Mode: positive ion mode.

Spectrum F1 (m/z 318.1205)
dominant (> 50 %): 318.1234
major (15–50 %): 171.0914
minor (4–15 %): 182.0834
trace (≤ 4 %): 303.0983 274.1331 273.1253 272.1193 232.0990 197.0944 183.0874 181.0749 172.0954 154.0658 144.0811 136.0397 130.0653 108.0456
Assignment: Ion formula C19H16N3O2+; adduct and structure open. RT = 349 s.
Peak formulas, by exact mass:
m/z 318.1234 C19H16N3O2+ (precursor)
m/z 274.1331 C18H16N3+
m/z 272.1193 C18H14N3+
m/z 181.0749 C12H9N2+
m/z 171.0914 C11H11N2+
m/z 154.0658 C11H8N+
m/z 144.0811 C10H10N+
m/z 136.0397 C7H6NO2+
m/z 130.0653 C9H8N+
m/z 108.0456 C6H6NO+

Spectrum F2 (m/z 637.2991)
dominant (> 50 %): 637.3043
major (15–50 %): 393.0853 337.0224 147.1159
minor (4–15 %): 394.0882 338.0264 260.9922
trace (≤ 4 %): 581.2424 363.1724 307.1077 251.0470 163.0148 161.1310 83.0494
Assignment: Unassigned. RT = 1011 s

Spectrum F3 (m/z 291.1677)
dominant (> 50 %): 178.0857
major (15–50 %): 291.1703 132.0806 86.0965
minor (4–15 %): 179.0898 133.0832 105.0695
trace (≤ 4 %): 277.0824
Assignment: C16H23N2O3+; most likely C16H22N2O3 as [M+H]+. No structure assigned. Likely class: Carboxylic acids and derivatives. RT = 318 s.
Peak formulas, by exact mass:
m/z 291.1703 C16H23N2O3+ (precursor)
m/z 178.0857 C10H12NO2+
m/z 132.0806 C9H10N+
m/z 105.0695 C8H9+
m/z 86.0965 C5H12N+
Candidates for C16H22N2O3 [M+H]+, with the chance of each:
CCC(C)C(N)C(=O)N1Cc2ccccc2CC1C(=O)O, p=14%
CC(C)CC(N)C(=O)N1Cc2ccccc2CC1C(=O)O, p=12%
other, p=74%

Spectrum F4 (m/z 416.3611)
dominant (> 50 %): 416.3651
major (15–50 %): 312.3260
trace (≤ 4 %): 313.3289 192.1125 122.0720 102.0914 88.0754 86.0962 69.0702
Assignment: C25H51ClNO+; most likely C25H50ClNO as [M+H]+. No structure assigned. Likely class: Fatty Acyls. RT = 1154 s.
Peak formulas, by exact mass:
m/z 416.3651 C25H51ClNO+ (precursor)
m/z 312.3260 C20H42NO+
m/z 122.0720 C5H13ClN+
m/z 102.0914 C5H12NO+
m/z 88.0754 C4H10NO+
m/z 86.0962 C5H12N+
m/z 69.0702 C5H9+
Candidates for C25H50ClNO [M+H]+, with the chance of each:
CCCCCCCCCCCCCCCCCCCC(=O)NCCCCCCl (in silico), p=21%
other, p=79%

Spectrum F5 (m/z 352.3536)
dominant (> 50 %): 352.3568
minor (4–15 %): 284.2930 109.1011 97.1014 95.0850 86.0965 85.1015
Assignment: Ion formula C23H46NO+; adduct and structure open. RT = 1087 s.
Peak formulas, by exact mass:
m/z 352.3568 C23H46NO+ (precursor)
m/z 284.2930 C18H38NO+
m/z 109.1011 C8H13+
m/z 97.1014 C7H13+
m/z 95.0850 C7H11+
m/z 86.0965 C5H12N+
m/z 85.1015 C6H13+

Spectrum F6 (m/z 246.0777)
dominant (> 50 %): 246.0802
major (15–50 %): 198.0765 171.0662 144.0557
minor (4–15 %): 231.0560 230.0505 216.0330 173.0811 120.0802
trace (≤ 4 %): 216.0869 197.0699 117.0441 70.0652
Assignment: C11H12N5S+; most likely C11H11N5S as [M+H]+. No structure assigned. RT = 550 s.
Peak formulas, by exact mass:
m/z 246.0802 C11H12N5S+ (precursor)
m/z 230.0505 C10H8N5S+
m/z 216.0330 C9H6N5S+
m/z 198.0765 C10H8N5+
m/z 173.0811 C9H9N4+
m/z 171.0662 C9H7N4+
m/z 144.0557 C8H6N3+
m/z 120.0802 C8H10N+
m/z 117.0441 C7H5N2+
m/z 70.0652 C4H8N+

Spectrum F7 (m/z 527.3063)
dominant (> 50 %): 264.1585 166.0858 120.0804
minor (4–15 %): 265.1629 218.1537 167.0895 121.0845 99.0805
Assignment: Ion formula C30H43N2O6+; adduct and structure open. Likely class: Carboxylic acids and derivatives. RT = 480 s.
Peak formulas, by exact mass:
m/z 264.1585 C15H22NO3+
m/z 218.1537 C14H20NO+
m/z 166.0858 C9H12NO2+
m/z 120.0804 C8H10N+
m/z 99.0805 C6H11O+

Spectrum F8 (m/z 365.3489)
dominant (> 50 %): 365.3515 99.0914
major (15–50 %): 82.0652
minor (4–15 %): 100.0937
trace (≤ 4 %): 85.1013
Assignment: Ion formula C23H45N2O+; adduct and structure open. RT = 997 s.
Peak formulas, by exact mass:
m/z 365.3515 C23H45N2O+ (precursor)
m/z 99.0914 C5H11N2+
m/z 82.0652 C5H8N+

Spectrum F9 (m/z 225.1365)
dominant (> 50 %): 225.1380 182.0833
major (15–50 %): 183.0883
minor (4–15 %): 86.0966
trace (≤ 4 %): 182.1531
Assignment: C15H17N2+; most likely C15H16N2 as [M+H]+. No structure assigned. RT = 362 s.
Peak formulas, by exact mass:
m/z 225.1380 C15H17N2+ (precursor)
m/z 86.0966 C5H12N+
Candidates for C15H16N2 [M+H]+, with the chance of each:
1-(2-methylpropyl)-9H-pyrido[3,4-b]indole, CC(C)Cc1nccc2c1[nH]c1ccccc12, p=30%
1-butyl-9H-pyrido[3,4-b]indole, CCCCc1nccc2c1[nH]c1ccccc12, p=16%
Marinoquinoline B, CC(C)Cc1nc2ccccc2c2cc[nH]c12, p=4%
other, p=50%

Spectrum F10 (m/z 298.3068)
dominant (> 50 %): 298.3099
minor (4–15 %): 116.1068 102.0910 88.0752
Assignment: C19H40NO+; most likely C19H39NO as [M+H]+. No structure assigned. Likely class: Fatty Acyls. RT = 993 s.
Peak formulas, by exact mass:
m/z 298.3099 C19H40NO+ (precursor)
m/z 116.1068 C6H14NO+
m/z 102.0910 C5H12NO+
m/z 88.0752 C4H10NO+

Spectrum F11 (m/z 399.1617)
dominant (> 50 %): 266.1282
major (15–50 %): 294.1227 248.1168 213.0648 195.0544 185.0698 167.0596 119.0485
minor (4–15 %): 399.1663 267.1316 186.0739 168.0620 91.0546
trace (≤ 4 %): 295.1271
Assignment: C20H23N4O5+; most likely C20H22N4O5 as [M+H]+. No structure assigned. RT = 492 s.
Peak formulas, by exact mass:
m/z 399.1663 C20H23N4O5+ (precursor)
m/z 294.1227 C17H16N3O2+
m/z 266.1282 C16H16N3O+
m/z 248.1168 C16H14N3+
m/z 213.0648 C12H9N2O2+
m/z 195.0544 C12H7N2O+
m/z 185.0698 C11H9N2O+
m/z 167.0596 C11H7N2+
m/z 119.0485 C8H7O+
m/z 91.0546 C7H7+
Candidates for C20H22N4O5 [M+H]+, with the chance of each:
CC(C)C(NC(=O)c1cc2c(cn1)[nH]c1ccccc12)C(=O)NC(CO)C(=O)O (in silico), p=20%
other, p=80%

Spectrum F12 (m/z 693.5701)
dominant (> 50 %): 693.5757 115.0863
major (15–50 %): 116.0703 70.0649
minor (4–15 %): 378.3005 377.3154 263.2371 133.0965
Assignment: C41H77N2O6+; most likely C41H76N2O6 as [M+H]+. No structure assigned. RT = 1340 s.
Peak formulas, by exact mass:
m/z 693.5757 C41H77N2O6+ (precursor)
m/z 378.3005 C23H40NO3+
m/z 377.3154 C23H41N2O2+
m/z 263.2371 C18H31O+
m/z 133.0965 C5H13N2O2+
m/z 116.0703 C5H10NO2+
m/z 115.0863 C5H11N2O+
m/z 70.0649 C4H8N+

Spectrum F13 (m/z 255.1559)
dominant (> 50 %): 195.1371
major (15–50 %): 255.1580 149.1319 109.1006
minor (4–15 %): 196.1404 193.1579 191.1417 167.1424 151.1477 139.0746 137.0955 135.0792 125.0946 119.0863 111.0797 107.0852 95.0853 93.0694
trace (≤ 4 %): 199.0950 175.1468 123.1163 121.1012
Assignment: Ion formula C14H23O4+; adduct and structure open. RT = 497 s.
Peak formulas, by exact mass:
m/z 255.1580 C14H23O4+ (precursor)
m/z 195.1371 C12H19O2+
m/z 193.1579 C13H21O+
m/z 191.1417 C13H19O+
m/z 167.1424 C11H19O+
m/z 151.1477 C11H19+
m/z 149.1319 C11H17+
m/z 139.0746 C8H11O2+
m/z 137.0955 C9H13O+
m/z 135.0792 C9H11O+
m/z 125.0946 C8H13O+
m/z 119.0863 C9H11+
m/z 111.0797 C7H11O+
m/z 109.1006 C8H13+
m/z 107.0852 C8H11+
m/z 95.0853 C7H11+
m/z 93.0694 C7H9+

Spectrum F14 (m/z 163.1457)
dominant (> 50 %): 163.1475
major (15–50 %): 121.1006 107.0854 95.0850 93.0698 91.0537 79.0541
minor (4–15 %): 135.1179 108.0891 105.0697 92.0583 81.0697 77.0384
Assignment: Ion formula C12H19+; adduct and structure open. RT = 695 s.
Peak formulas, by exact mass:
m/z 163.1475 C12H19+ (precursor)
m/z 135.1179 C10H15+
m/z 121.1006 C9H13+
m/z 107.0854 C8H11+
m/z 105.0697 C8H9+
m/z 95.0850 C7H11+
m/z 93.0698 C7H9+
m/z 91.0537 C7H7+
m/z 81.0697 C6H9+
m/z 79.0541 C6H7+
m/z 77.0384 C6H5+

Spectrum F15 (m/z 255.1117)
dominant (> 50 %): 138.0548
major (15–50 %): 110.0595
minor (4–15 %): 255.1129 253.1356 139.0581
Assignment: C15H15N2O2+; most likely C15H14N2O2 as [M+H]+. No structure assigned. RT = 306 s.
Peak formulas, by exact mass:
m/z 255.1129 C15H15N2O2+ (precursor)
m/z 138.0548 C7H8NO2+
m/z 110.0595 C6H8NO+
Candidates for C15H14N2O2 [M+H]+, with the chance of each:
O=C1NCCC=C1CC(=O)c1c[nH]c2ccccc12, p=9%
Cn1cc(O)c(=O)cc1Cn1cc2ccccc2c1 (in silico), p=4%
other, p=87%

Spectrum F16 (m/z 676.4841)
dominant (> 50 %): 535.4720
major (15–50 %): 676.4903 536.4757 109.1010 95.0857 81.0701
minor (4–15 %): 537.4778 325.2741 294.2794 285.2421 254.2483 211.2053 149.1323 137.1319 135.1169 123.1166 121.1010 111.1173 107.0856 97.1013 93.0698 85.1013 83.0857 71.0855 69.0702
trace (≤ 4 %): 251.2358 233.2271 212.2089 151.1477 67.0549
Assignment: [M+H]+ of PE 31:1, C36H70NO8P. RT = 1266 s.
Peak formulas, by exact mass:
m/z 676.4903 C36H71NO8P+ (precursor)
m/z 535.4720 C34H63O4+
m/z 325.2741 C20H37O3+
m/z 294.2794 C19H36NO+
m/z 285.2421 C17H33O3+
m/z 254.2483 C16H32NO+
m/z 211.2053 C14H27O+
m/z 149.1323 C11H17+
m/z 137.1319 C10H17+
m/z 135.1169 C10H15+
m/z 123.1166 C9H15+
m/z 121.1010 C9H13+
m/z 111.1173 C8H15+
m/z 109.1010 C8H13+
m/z 107.0856 C8H11+
m/z 97.1013 C7H13+
m/z 95.0857 C7H11+
m/z 93.0698 C7H9+
m/z 85.1013 C6H13+
m/z 83.0857 C6H11+
m/z 81.0701 C6H9+
m/z 71.0855 C5H11+
m/z 69.0702 C5H9+

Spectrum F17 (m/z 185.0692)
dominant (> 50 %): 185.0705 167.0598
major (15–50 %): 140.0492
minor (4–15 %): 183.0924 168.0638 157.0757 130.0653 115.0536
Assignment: C11H9N2O+; most likely C11H8N2O as [M+H]+. No structure assigned. RT = 362 s.
Peak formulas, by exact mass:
m/z 185.0705 C11H9N2O+ (precursor)
m/z 167.0598 C11H7N2+
m/z 157.0757 C10H9N2+
m/z 140.0492 C10H6N+
m/z 130.0653 C9H8N+
m/z 115.0536 C9H7+

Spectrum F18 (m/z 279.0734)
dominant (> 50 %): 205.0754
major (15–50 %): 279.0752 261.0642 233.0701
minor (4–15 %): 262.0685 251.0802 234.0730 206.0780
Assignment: C16H11N2O3+; most likely C16H10N2O3 as [M+H]+. No structure assigned. RT = 452 s.
Peak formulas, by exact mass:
m/z 279.0752 C16H11N2O3+ (precursor)
m/z 261.0642 C16H9N2O2+
m/z 251.0802 C15H11N2O2+
m/z 233.0701 C15H9N2O+
m/z 205.0754 C14H9N2+
Candidates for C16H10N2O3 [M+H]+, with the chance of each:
1-(furan-3-yl)-9H-pyrido[3,4-b]indole-3-carboxylic acid, O=C(O)c1cc2c([nH]c3ccccc32)c(-c2ccoc2)n1, p=34%
Dehydroxymethylflazine, O=C(O)c1cc2c([nH]c3ccccc32)c(-c2ccco2)n1, p=8%
11-oxo-5,10-dihydroindolo[3,2-b]quinoline-9-carboxylic acid, O=C(O)c1cccc2c1[nH]c1c(=O)c3ccccc3[nH]c12, p=5%
O=C(O)c1ccnc2cc(-c3cc4ccccc4o3)[nH]c12, p=4%
other, p=49%

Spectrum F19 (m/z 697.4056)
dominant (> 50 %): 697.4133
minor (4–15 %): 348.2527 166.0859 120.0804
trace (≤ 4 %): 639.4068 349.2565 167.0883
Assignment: Not annotated. RT = 767 s

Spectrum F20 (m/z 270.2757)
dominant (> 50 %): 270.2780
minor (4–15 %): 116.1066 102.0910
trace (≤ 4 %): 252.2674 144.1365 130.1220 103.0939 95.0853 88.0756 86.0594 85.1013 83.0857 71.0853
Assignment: C17H36NO+; most likely C17H35NO as [M+H]+. No structure assigned. Likely class: Fatty Acyls. RT = 896 s.
Peak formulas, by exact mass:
m/z 270.2780 C17H36NO+ (precursor)
m/z 252.2674 C17H34N+
m/z 130.1220 C7H16NO+
m/z 116.1066 C6H14NO+
m/z 102.0910 C5H12NO+
m/z 95.0853 C7H11+
m/z 88.0756 C4H10NO+
m/z 86.0594 C4H8NO+
m/z 85.1013 C6H13+
m/z 83.0857 C6H11+
m/z 71.0853 C5H11+

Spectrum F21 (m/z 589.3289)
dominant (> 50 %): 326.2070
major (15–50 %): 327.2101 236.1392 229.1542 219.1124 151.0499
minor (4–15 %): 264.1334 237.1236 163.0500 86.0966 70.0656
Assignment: C29H45N6O7+; most likely C29H44N6O7 as [M+H]+. No structure assigned. RT = 436 s.
Peak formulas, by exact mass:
m/z 326.2070 C16H28N3O4+
m/z 264.1334 C13H18N3O3+
m/z 237.1236 C12H17N2O3+
m/z 236.1392 C12H18N3O2+
m/z 229.1542 C11H21N2O3+
m/z 219.1124 C12H15N2O2+
m/z 163.0500 C8H7N2O2+
m/z 151.0499 C7H7N2O2+
m/z 86.0966 C5H12N+
m/z 70.0656 C4H8N+

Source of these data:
Sample origin: Burkholderia
Instrument: impact
Run details: medium: LB; time: 48 h; extract: ethyl acetate
Title: Burkholderia trimethoprim LB
Tags: Burkholderia, Trimethoprim
MassIVE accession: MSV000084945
